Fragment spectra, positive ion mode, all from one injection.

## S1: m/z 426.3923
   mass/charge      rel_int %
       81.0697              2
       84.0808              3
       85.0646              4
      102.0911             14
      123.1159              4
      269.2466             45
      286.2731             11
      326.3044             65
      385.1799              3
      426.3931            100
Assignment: Tentative composition C26H52NO3+. tR 5.5 min.
Peaks: 426.3931 C26H52NO3+ (precursor); 326.3044 C20H40NO2+; 286.2731 C17H36NO2+; 269.2466 C17H33O2+; 123.1159 C9H15+; 102.0911 C5H12NO+; 85.0646 C5H9O+; 84.0808 C5H10N+

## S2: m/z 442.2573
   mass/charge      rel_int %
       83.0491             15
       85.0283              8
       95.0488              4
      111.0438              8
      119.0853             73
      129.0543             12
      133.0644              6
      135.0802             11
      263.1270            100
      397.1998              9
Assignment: Tentative composition C26H36NO5+. Another ion of the same compound would help confirm this. tR 5.6 min.
Peaks: 397.1998 C24H29O5+; 263.1270 C15H19O4+; 135.0802 C9H11O+; 133.0644 C9H9O+; 129.0543 C6H9O3+; 119.0853 C9H11+; 111.0438 C6H7O2+; 95.0488 C6H7O+; 85.0283 C4H5O2+; 83.0491 C5H7O+

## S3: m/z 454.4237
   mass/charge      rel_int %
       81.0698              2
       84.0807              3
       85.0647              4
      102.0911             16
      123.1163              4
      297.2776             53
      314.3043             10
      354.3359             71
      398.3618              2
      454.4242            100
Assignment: Ion C28H56NO3+, likely [M+H]+ of C28H55NO3; structure open. Class: Fatty Acyls. tR 6.1 min.
Peaks: 454.4242 C28H56NO3+ (precursor); 354.3359 C22H44NO2+; 314.3043 C19H40NO2+; 297.2776 C19H37O2+; 123.1163 C9H15+; 102.0911 C5H12NO+; 85.0647 C5H9O+; 84.0807 C5H10N+
Possible structures for C28H55NO3 [M+H]+ (probability): CCCCCCCCCCCCCCCCC(=O)OCCN1C(C)(C)CC(O)CC1(C)C (in silico) (0.15); something else (0.85)

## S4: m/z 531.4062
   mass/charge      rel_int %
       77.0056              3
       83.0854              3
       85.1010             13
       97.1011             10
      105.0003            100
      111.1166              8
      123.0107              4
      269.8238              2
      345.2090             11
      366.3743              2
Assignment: Ion C30H59O5S+, likely [M+H]+ of C30H58O5S; structure open. Class: Carboxylic acids and derivatives. tR 7.8 min.
Peaks: 345.2090 C18H33O4S+; 123.0107 C3H7O3S+; 111.1166 C8H15+; 105.0003 C3H5O2S+; 97.1011 C7H13+; 85.1010 C6H13+
Possible structures for C30H58O5S [M+H]+ (probability): Didodecyl 3,3'-sulphinylbispropionate, CCCCCCCCCCCCOC(=O)CC[S+]([O-])CCC(=O)OCCCCCCCCCCCC (0.44); CCCCCCCCCCCCOC(=O)CCSCCC(=O)OCCCCCCC(O)CCCCC (0.04); CCCCCCCCCCCCOC(=O)CCSCC(O)C(=O)OCCCCCCCCCCCC (0.03); CCCCCCCCCCCCOC(=O)CCSCCC(=O)OCCCCCCCCCCCCO (in silico) (0.03); something else (0.46)

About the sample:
Sample origin: Homo sapiens
Instrument: Q Exactive
This injection: extract: methanol-water (1:1); method: C18 reverse phase, ESI positive, Q Exactive; material: tooth powder; clinical group: no disease reported
Dataset: phase2 1000 teeth
Repository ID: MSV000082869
